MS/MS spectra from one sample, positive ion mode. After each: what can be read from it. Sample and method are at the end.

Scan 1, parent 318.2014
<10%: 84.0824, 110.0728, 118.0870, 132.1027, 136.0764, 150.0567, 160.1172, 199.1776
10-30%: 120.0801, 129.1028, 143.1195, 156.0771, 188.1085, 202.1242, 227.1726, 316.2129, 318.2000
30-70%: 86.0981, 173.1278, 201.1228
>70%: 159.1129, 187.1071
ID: C14H28N3O5+; most likely C14H27N3O5 as [M+H]+. No structure assigned. Retention time: 141 s.
Fragment ions: 118.0870 = C5H12NO2+; 120.0801 = C8H10N+; 129.1028 = C6H13N2O+; 132.1027 = C6H14NO2+; 136.0764 = C8H10NO+; 156.0771 = C6H10N3O2+; 159.1129 = C7H15N2O2+; 173.1278 = C8H17N2O2+; 187.1071 = C8H15N2O3+; 201.1228 = C9H17N2O3+; 318.2000 = C14H28N3O5+ (precursor)

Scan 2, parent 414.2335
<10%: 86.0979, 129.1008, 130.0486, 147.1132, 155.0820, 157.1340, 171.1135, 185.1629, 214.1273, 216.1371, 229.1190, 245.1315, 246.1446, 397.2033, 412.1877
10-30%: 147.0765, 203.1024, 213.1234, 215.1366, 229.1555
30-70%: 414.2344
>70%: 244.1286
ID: C18H32N5O6+; most likely C18H31N5O6 as [M+H]+. No structure assigned. Retention time: 124 s.
Fragment ions: 147.0765 = C5H11N2O3+; 147.1132 = C6H15N2O2+; 155.0820 = C7H11N2O2+; 157.1340 = C8H17N2O+; 171.1135 = C8H15N2O2+; 203.1024 = C8H15N2O4+; 213.1234 = C10H17N2O3+; 229.1190 = C10H17N2O4+; 229.1555 = C11H21N2O3+; 244.1286 = C10H18N3O4+; 246.1446 = C10H20N3O4+; 414.2344 = C18H32N5O6+ (precursor)

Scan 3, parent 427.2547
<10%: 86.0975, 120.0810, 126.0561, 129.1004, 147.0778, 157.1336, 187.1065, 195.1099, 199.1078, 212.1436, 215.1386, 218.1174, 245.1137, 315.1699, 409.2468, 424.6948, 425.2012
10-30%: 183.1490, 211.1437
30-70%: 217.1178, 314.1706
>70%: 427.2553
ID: C20H35N4O6+; most likely C20H34N4O6 as [M+H]+. No structure assigned. Class: Polypeptides. Retention time: 127 s.
Structure candidates for C20H34N4O6 [M+H]+, most likely first: CC(C)CC(N)C(=O)N1CCCC1C(=O)N1CCCC1C(=O)NC(C(=O)O)C(C)O (in silico), p=0.12; CCC(C)C(N)C(=O)N1CCCC1C(=O)N1CCCC1C(=O)NC(C(=O)O)C(C)O (in silico), p=0.08; none of these, p=0.80
Fragment ions: 120.0810 = C8H10N+; 157.1336 = C8H17N2O+; 183.1490 = C10H19N2O+; 199.1078 = C9H15N2O3+; 211.1437 = C11H19N2O2+; 212.1436 = C15H18N+; 215.1386 = C10H19N2O3+; 217.1178 = C9H17N2O4+; 218.1174 = C13H16NO2+; 245.1137 = C10H17N2O5+; 314.1706 = C14H24N3O5+; 315.1699 = C18H23N2O3+; 427.2553 = C20H35N4O6+ (precursor)

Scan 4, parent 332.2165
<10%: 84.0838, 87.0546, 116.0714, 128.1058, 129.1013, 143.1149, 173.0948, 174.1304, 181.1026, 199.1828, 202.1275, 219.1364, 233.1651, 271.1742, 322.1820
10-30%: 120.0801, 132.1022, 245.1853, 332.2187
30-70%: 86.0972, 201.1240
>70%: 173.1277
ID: C15H30N3O5+; most likely C15H29N3O5 as [M+H]+. No structure assigned. Retention time: 164 s.
Structure candidates for C15H29N3O5 [M+H]+, most likely first: Ser-Leu-Leu, CC(C)CC(NC(=O)C(CC(C)C)NC(=O)C(N)CO)C(=O)O, p=0.23; Ser-Leu-Ile, CCC(C)C(NC(=O)C(CC(C)C)NC(=O)C(N)CO)C(=O)O, p=0.09; Ser-Ile-Leu, CCC(C)C(NC(=O)C(N)CO)C(=O)NC(CC(C)C)C(=O)O, p=0.07; Ser-Ile-Ile, CCC(C)C(NC(=O)C(NC(=O)C(N)CO)C(C)CC)C(=O)O, p=0.05; none of these, p=0.56
Fragment ions: 86.0972 = C5H12N+; 87.0546 = C3H7N2O+; 116.0714 = C5H10NO2+; 120.0801 = C8H10N+; 132.1022 = C6H14NO2+; 173.1277 = C8H17N2O2+; 201.1240 = C9H17N2O3+; 233.1651 = C14H21N2O+ (CH9NO4 lost); 245.1853 = C12H25N2O3+ (C3H5NO2 lost); 332.2187 = C15H30N3O5+ (precursor)

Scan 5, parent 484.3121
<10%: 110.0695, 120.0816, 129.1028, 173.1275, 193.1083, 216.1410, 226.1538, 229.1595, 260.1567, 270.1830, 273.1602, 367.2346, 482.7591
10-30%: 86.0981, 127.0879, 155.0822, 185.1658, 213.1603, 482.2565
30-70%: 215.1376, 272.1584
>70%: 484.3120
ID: C23H42N5O6+; most likely C23H41N5O6 as [M+H]+. No structure assigned. Retention time: 167 s.
Structure candidates for C23H41N5O6 [M+H]+, most likely first: CC(C)CC(NC(=O)C(N)C(C)C)C(=O)NCC(=O)N1CCCC1C(=O)NC(C(=O)O)C(C)C, p=0.22; CCC(C)C(NC(=O)C(N)C(C)C)C(=O)NCC(=O)N1CCCC1C(=O)NC(C(=O)O)C(C)C (in silico), p=0.03; none of these, p=0.75
Fragment ions: 120.0816 = C8H10N+; 129.1028 = C6H13N2O+; 155.0822 = C7H11N2O2+; 185.1658 = C10H21N2O+; 193.1083 = C9H13N4O+; 213.1603 = C11H21N2O2+; 229.1595 = C16H21O+; 260.1567 = C20H20+•; 367.2346 = C18H31N4O4+; 484.3120 = C23H42N5O6+ (precursor)

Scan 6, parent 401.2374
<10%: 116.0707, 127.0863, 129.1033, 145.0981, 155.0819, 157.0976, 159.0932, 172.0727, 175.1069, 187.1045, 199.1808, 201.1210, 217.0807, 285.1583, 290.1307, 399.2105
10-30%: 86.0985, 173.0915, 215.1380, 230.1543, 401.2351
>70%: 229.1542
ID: C18H33N4O6+; most likely C18H32N4O6 as [M+H]+. No structure assigned. Retention time: 136 s.
Structure candidates for C18H32N4O6 [M+H]+, most likely first: CCC(C)C(NC(=O)C1CCCN1C(=O)C(C)NC(=O)C(N)C(C)O)C(=O)O (in silico), p=0.07; CCC(C)C(NC(=O)C1CCCN1C(=O)C(NC(=O)C(C)N)C(C)O)C(=O)O (in silico), p=0.06; none of these, p=0.87
Fragment ions: 116.0707 = C5H10NO2+; 127.0863 = C6H11N2O+; 129.1033 = C6H13N2O+; 145.0981 = C6H13N2O2+; 173.0915 = C7H13N2O3+; 175.1069 = C7H15N2O3+; 199.1808 = C11H23N2O+; 229.1542 = C11H21N2O3+; 230.1543 = C15H20NO+; 401.2351 = C18H33N4O6+ (precursor)

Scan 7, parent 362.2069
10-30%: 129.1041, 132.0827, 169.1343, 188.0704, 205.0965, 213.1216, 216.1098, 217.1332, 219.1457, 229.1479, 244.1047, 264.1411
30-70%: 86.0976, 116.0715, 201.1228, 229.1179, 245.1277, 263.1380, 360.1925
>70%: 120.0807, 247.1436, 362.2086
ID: C19H28N3O4+; most likely C19H27N3O4 as [M+H]+. No structure assigned. Retention time: 163 s.
Fragment ions: 116.0715 = C5H10NO2+; 120.0807 = C8H10N+; 169.1343 = C9H17N2O+; 188.0704 = C11H10NO2+; 201.1228 = C9H17N2O3+; 205.0965 = C11H13N2O2+; 217.1332 = C13H17N2O+; 229.1179 = C10H17N2O4+; 245.1277 = C14H17N2O2+; 247.1436 = C14H19N2O2+; 362.2086 = C19H28N3O4+ (precursor)

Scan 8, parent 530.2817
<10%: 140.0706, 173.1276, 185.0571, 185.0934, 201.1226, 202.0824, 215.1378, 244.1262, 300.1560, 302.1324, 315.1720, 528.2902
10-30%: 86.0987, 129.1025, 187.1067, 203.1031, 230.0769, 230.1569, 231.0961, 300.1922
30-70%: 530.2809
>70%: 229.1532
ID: C23H40N5O9+; most likely C23H39N5O9 as [M+H]+. No structure assigned. Retention time: 146 s.
Fragment ions: 129.1025 = C6H13N2O+; 140.0706 = C7H10NO2+; 201.1226 = C9H17N2O3+; 202.0824 = C7H12N3O4+; 203.1031 = C8H15N2O4+; 230.0769 = C8H12N3O5+; 231.0961 = C7H13N5O4+•; 244.1262 = C5H18N5O6+; 300.1560 = C13H22N3O5+; 300.1922 = C14H26N3O4+; 530.2809 = C23H40N5O9+ (precursor)

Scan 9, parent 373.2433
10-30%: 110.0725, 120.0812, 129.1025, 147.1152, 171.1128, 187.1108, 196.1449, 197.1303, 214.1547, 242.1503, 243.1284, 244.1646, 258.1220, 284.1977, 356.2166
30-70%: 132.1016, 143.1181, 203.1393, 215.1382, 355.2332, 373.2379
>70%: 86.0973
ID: C17H33N4O5+; most likely C17H32N4O5 as [M+H]+. No structure assigned. Retention time: 158 s.
Structure candidates for C17H32N4O5 [M+H]+, most likely first: Gln-Leu-Leu, CC(C)CC(NC(=O)C(CC(C)C)NC(=O)C(N)CCC(N)=O)C(=O)O, p=0.06; Gln-Ile-Leu, CCC(C)C(NC(=O)C(N)CCC(N)=O)C(=O)NC(CC(C)C)C(=O)O, p=0.04; Gln-Leu-Ile, CCC(C)C(NC(=O)C(CC(C)C)NC(=O)C(N)CCC(N)=O)C(=O)O, p=0.03; none of these, p=0.87
Fragment ions: 86.0973 = C5H12N+; 120.0812 = C8H10N+; 129.1025 = C6H13N2O+; 132.1016 = C6H14NO2+; 143.1181 = C7H15N2O+; 171.1128 = C8H15N2O2+; 187.1108 = C11H13N3+•; 196.1449 = C10H18N3O+; 203.1393 = C9H19N2O3+; 214.1547 = C10H20N3O2+; 242.1503 = C11H20N3O3+; 258.1220 = C11H18N2O5+•; 284.1977 = C14H26N3O3+ (C3H7NO2 lost); 355.2332 = C17H31N4O4+ (H2O lost)

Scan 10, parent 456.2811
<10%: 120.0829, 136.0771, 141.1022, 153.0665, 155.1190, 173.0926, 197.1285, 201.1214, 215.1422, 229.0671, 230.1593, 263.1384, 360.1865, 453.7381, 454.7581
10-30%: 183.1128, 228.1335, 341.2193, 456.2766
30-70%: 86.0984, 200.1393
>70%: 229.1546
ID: C21H38N5O6+; most likely C21H37N5O6 as [M+H]+. No structure assigned. Retention time: 177 s.
Fragment ions: 141.1022 = C7H13N2O+; 153.0665 = C7H9N2O2+; 173.0926 = C7H13N2O3+; 183.1128 = C9H15N2O2+; 197.1285 = C10H17N2O2+; 200.1393 = C9H18N3O2+; 228.1335 = C10H18N3O3+; 229.1546 = C11H21N2O3+; 263.1384 = C14H19N2O3+; 341.2193 = C16H29N4O4+; 360.1865 = C14H26N5O6+ (C7H12 lost); 456.2766 = C21H38N5O6+ (precursor)

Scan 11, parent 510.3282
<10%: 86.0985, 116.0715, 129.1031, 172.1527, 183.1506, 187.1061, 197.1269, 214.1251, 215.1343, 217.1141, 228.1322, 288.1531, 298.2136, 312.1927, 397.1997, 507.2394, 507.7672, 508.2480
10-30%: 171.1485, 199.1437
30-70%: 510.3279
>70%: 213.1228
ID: C25H44N5O6+; most likely C25H43N5O6 as [M+H]+. No structure assigned. Retention time: 151 s.
Structure candidates for C25H43N5O6 [M+H]+, most likely first: CC(C)C(N)C(=O)NC(C(=O)NC(C(=O)N1CCCC1C(=O)N1CCCC1C(=O)O)C(C)C)C(C)C, p=0.49; CC(C)C(N)C(=O)NC(C(=O)N1CCCC1C(=O)NC(C(=O)N1CCCC1C(=O)O)C(C)C)C(C)C, p=0.03; none of these, p=0.48
Fragment ions: 171.1485 = C9H19N2O+; 199.1437 = C10H19N2O2+; 213.1228 = C10H17N2O3+; 312.1927 = C15H26N3O4+; 510.3279 = C25H44N5O6+ (precursor)

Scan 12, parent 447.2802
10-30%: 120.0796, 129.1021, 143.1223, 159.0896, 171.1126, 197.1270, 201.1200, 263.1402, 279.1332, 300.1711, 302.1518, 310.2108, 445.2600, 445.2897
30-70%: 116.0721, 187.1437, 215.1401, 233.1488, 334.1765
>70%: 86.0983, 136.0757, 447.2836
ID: C20H39N4O7+; most likely C20H38N4O7 as [M+H]+. No structure assigned. Retention time: 153 s.
Fragment ions: 129.1021 = C6H13N2O+; 136.0757 = C8H10NO+; 171.1126 = C8H15N2O2+; 187.1437 = C9H19N2O2+; 215.1401 = C10H19N2O3+; 233.1488 = C10H21N2O4+; 300.1711 = C17H22N3O2+; 302.1518 = C18H22O4+•; 334.1765 = C17H24N3O4+; 447.2836 = C20H39N4O7+ (precursor)

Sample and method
Sample origin: Mus musculus
MS platform: maXis
Material: feces
Method: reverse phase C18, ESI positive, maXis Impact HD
Time: 11 months
Health: SI, NASH, obese
Antibiotics: none
Extract: ethanol-water (9:1)
Strain: C57Bl/6
Treatment: high-fat diet
Dataset: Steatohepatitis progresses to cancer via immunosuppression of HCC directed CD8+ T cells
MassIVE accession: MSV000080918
